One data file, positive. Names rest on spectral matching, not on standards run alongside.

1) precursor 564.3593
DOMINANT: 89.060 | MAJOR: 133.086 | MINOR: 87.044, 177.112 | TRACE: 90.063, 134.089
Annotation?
[M+NH4]+ of dodecaethylene glycol (C24H50O13); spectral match. OCCOCCOCCOCCOCCOCCOCCOCCOCCOCCOCCOCCO. Retention time: 163 s.
Peak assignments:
- 177.112 = C8H17O4+ (piece *CCOCCOCCOCCO)
- 133.086 = C6H13O3+ (piece *CCOCCOCCO)
- 89.060 = C4H9O2+ (piece *CCOCCO)
- 87.044 = C4H7O2+

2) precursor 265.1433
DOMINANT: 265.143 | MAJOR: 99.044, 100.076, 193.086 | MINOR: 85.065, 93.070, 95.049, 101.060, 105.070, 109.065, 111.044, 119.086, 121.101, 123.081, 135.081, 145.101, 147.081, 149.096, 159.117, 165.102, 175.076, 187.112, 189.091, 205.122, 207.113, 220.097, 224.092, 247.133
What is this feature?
Ion formula C15H21O4+; adduct and structure open. Estimated probability 1.00. Retention time: 164 s.
Peak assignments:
- 265.143 = precursor
- 247.133 = C15H19O3+
- 205.122 = C13H17O2+
- 193.086 = C11H13O3+
- 189.091 = C12H13O2+
- 187.112 = C13H15O+
- 175.076 = C11H11O2+
- 159.117 = C12H15+
- 149.096 = C10H13O+
- 147.081 = C10H11O+
- 145.101 = C11H13+
- 135.081 = C9H11O+
- 123.081 = C8H11O+
- 121.101 = C9H13+
- 119.086 = C9H11+
- 111.044 = C6H7O2+
- 109.065 = C7H9O+
- 105.070 = C8H9+
- 101.060 = C5H9O2+
- 99.044 = C5H7O2+
- 95.049 = C6H7O+
- 93.070 = C7H9+
- 85.065 = C5H9O+

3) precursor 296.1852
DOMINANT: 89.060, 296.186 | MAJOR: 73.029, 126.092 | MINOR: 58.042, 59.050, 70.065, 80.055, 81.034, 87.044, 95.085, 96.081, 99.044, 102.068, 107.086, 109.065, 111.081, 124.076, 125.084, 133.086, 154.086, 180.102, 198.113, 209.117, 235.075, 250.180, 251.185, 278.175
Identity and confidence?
Ion formula C16H26NO4+; adduct and structure open. Estimated probability 0.98. Retention time: 164 s.
Peak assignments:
- 296.186 = precursor
- 278.175 = C16H24NO3+
- 250.180 = C15H24NO2+
- 209.117 = C12H17O3+
- 198.113 = C10H16NO3+
- 180.102 = C10H14NO2+
- 154.086 = C8H12NO2+
- 126.092 = C7H12NO+
- 124.076 = C7H10NO+
- 111.081 = C7H11O+
- 109.065 = C7H9O+
- 107.086 = C8H11+
- 99.044 = C5H7O2+
- 96.081 = C6H10N+
- 95.085 = C7H11+
- 87.044 = C4H7O2+
- 81.034 = C5H5O+
- 73.029 = C3H5O2+
- 70.065 = C4H8N+
- 59.050 = C3H7O+

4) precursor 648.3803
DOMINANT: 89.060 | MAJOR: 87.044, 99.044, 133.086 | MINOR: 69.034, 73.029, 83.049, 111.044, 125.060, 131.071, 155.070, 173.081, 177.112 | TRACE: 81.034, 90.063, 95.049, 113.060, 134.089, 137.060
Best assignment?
Likely formula C28H54O15 ([M+NH4]+, ion C28H58NO15+). Estimated probability 0.96. Retention time: 165 s.
Peak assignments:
- 177.112 = C8H17O4+
- 173.081 = C8H13O4+
- 155.070 = C8H11O3+
- 137.060 = C8H9O2+
- 133.086 = C6H13O3+
- 131.071 = C6H11O3+
- 125.060 = C7H9O2+
- 111.044 = C6H7O2+
- 99.044 = C5H7O2+
- 89.060 = C4H9O2+
- 87.044 = C4H7O2+
- 83.049 = C5H7O+
- 81.034 = C5H5O+
- 73.029 = C3H5O2+
- 69.034 = C4H5O+
Ranked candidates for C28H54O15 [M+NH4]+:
- OCCOCCOCCOCCOCCOCCOC1COC2C(OCCOCCOCCOCCOCCO)COC12 (in silico) (0.14)
- other (0.86)

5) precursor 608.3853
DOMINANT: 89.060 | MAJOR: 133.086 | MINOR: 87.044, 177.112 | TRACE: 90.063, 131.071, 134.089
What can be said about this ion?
Formula C26H54O14, ion [M+NH4]+. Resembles HO-PEG13-OH (OCCOCCOCCOCCOCCOCCOCCOCCOCCOCCOCCOCCOCCO) but not peak for peak; possibly an isomer. Retention time: 166 s.
Peak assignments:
- 177.112 = C8H17O4+
- 133.086 = C6H13O3+
- 89.060 = C4H9O2+
- 87.044 = C4H7O2+

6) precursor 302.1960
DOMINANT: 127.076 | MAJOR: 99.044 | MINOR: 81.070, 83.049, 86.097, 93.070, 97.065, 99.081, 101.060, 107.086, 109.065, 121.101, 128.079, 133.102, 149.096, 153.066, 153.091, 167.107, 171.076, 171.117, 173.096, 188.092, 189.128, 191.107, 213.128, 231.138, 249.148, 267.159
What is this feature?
Likely formula C15H24O5 ([M+NH4]+, ion C15H28NO5+). Estimated probability 0.98. Retention time: 167 s.
Peak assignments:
- 267.159 = C15H23O4+
- 249.148 = C15H21O3+
- 231.138 = C15H19O2+
- 213.128 = C15H17O+
- 191.107 = C12H15O2+
- 189.128 = C13H17O+
- 188.092 = C8H14NO4+
- 173.096 = C12H13O+
- 171.117 = C13H15+
- 167.107 = C10H15O2+
- 153.091 = C9H13O2+
- 149.096 = C10H13O+
- 133.102 = C10H13+
- 127.076 = C7H11O2+
- 121.101 = C9H13+
- 109.065 = C7H9O+
- 107.086 = C8H11+
- 101.060 = C5H9O2+
- 99.081 = C6H11O+
- 99.044 = C5H7O2+
- 97.065 = C6H9O+
- 93.070 = C7H9+
- 83.049 = C5H7O+
- 81.070 = C6H9+
Ranked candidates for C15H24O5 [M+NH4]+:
- 14-hydroxypentadecane-2,5,8,11-tetrone, CC(=O)CCC(=O)CCC(=O)CCC(=O)CCC(C)O (0.15)
- other (0.85)

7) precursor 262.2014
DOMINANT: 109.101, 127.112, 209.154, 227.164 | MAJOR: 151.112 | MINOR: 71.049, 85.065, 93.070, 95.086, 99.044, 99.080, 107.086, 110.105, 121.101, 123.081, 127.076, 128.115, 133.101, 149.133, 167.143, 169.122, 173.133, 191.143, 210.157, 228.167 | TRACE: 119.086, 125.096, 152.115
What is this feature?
Likely formula C13H24O4 ([M+NH4]+, ion C13H28NO4+). Estimated probability 0.99. Retention time: 167 s.
Peak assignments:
- 227.164 = C13H23O3+
- 209.154 = C13H21O2+
- 191.143 = C13H19O+
- 173.133 = C13H17+
- 169.122 = C10H17O2+
- 167.143 = C11H19O+
- 151.112 = C10H15O+
- 149.133 = C11H17+
- 133.101 = C10H13+
- 127.112 = C8H15O+
- 127.076 = C7H11O2+
- 123.081 = C8H11O+
- 121.101 = C9H13+
- 109.101 = C8H13+
- 107.086 = C8H11+
- 99.080 = C6H11O+
- 99.044 = C5H7O2+
- 95.086 = C7H11+
- 93.070 = C7H9+
- 85.065 = C5H9O+
- 71.049 = C4H7O+
Ranked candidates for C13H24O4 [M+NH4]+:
- CC(=O)CCC(O)C1(C)CCC(C(C)(C)O)O1 (0.11)
- other (0.89)

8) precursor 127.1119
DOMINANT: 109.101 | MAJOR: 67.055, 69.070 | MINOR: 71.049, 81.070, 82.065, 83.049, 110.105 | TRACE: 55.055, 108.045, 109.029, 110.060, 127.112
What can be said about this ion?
Ion formula C8H15O+; adduct and structure open. Estimated probability 1.00. May be an in-source fragment of scan 7. Retention time: 168 s.
Peak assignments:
- 127.112 = precursor
- 109.101 = C8H13+
- 83.049 = C5H7O+
- 81.070 = C6H9+
- 71.049 = C4H7O+
- 69.070 = C5H9+
- 67.055 = C5H7+

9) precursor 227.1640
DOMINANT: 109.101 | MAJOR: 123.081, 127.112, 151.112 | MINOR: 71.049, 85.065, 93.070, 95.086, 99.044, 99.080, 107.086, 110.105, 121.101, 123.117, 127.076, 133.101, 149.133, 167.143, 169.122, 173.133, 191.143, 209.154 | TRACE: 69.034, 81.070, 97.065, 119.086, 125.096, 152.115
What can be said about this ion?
Ion formula C13H23O3+; adduct and structure open. Estimated probability 1.00. Retention time: 169 s.
Peak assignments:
- 209.154 = C13H21O2+
- 191.143 = C13H19O+
- 173.133 = C13H17+
- 169.122 = C10H17O2+
- 167.143 = C11H19O+
- 151.112 = C10H15O+
- 149.133 = C11H17+
- 133.101 = C10H13+
- 127.112 = C8H15O+
- 127.076 = C7H11O2+
- 125.096 = C8H13O+
- 123.117 = C9H15+
- 123.081 = C8H11O+
- 121.101 = C9H13+
- 119.086 = C9H11+
- 109.101 = C8H13+
- 107.086 = C8H11+
- 99.080 = C6H11O+
- 99.044 = C5H7O2+
- 97.065 = C6H9O+
- 95.086 = C7H11+
- 93.070 = C7H9+
- 85.065 = C5H9O+
- 81.070 = C6H9+
- 71.049 = C4H7O+
- 69.034 = C4H5O+

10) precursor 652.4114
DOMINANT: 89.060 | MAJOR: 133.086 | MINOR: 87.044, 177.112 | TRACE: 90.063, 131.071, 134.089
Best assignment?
Formula C28H58O15, ion [M+NH4]+. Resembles HO-PEG14-OH (OCCOCCOCCOCCOCCOCCOCCOCCOCCOCCOCCOCCOCCOCCO) but not peak for peak; possibly an isomer. Retention time: 170 s.
Peak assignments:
- 177.112 = C8H17O4+
- 133.086 = C6H13O3+
- 131.071 = C6H11O3+
- 89.060 = C4H9O2+
- 87.044 = C4H7O2+

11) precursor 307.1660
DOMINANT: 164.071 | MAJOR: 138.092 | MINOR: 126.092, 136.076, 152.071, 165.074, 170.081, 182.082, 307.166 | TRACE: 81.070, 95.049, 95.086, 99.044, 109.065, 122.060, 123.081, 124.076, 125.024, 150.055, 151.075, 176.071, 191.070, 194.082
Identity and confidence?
Ion formula C16H23N2O4+; adduct and structure open. Estimated probability 0.99. Retention time: 170 s.
Peak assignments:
- 307.166 = precursor
- 182.082 = C9H12NO3+
- 170.081 = C8H12NO3+
- 164.071 = C9H10NO2+
- 152.071 = C8H10NO2+
- 138.092 = C8H12NO+
- 136.076 = C8H10NO+
- 126.092 = C7H12NO+
- 125.024 = C6H5O3+
- 124.076 = C7H10NO+
- 123.081 = C8H11O+
- 109.065 = C7H9O+
- 99.044 = C5H7O2+

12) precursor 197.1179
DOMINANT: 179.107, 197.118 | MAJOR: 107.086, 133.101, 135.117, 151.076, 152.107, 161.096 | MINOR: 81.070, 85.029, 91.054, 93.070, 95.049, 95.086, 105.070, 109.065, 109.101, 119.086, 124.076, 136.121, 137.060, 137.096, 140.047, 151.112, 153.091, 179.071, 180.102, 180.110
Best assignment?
Ion formula C11H17O3+; adduct and structure open. Estimated probability 0.92. Retention time: 171 s.
Peak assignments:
- 197.118 = precursor
- 179.107 = C11H15O2+
- 161.096 = C11H13O+
- 153.091 = C9H13O2+
- 151.112 = C10H15O+
- 151.076 = C9H11O2+
- 137.096 = C9H13O+
- 137.060 = C8H9O2+
- 135.117 = C10H15+
- 133.101 = C10H13+
- 119.086 = C9H11+
- 109.101 = C8H13+
- 109.065 = C7H9O+
- 107.086 = C8H11+
- 105.070 = C8H9+
- 95.086 = C7H11+
- 95.049 = C6H7O+
- 93.070 = C7H9+
- 91.054 = C7H7+
- 85.029 = C4H5O2+
- 81.070 = C6H9+
Ranked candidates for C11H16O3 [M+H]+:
- Loliolide, CC1(C)CC(O)CC2(C)OC(=O)C=C12 (0.19)
- other (0.81)

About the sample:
Organism: Homo sapiens
Mass spectrometer: Q Exactive
Study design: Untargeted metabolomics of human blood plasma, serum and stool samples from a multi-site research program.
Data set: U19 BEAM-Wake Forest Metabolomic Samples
Keywords: Serum, Plasma, Fecal
MassIVE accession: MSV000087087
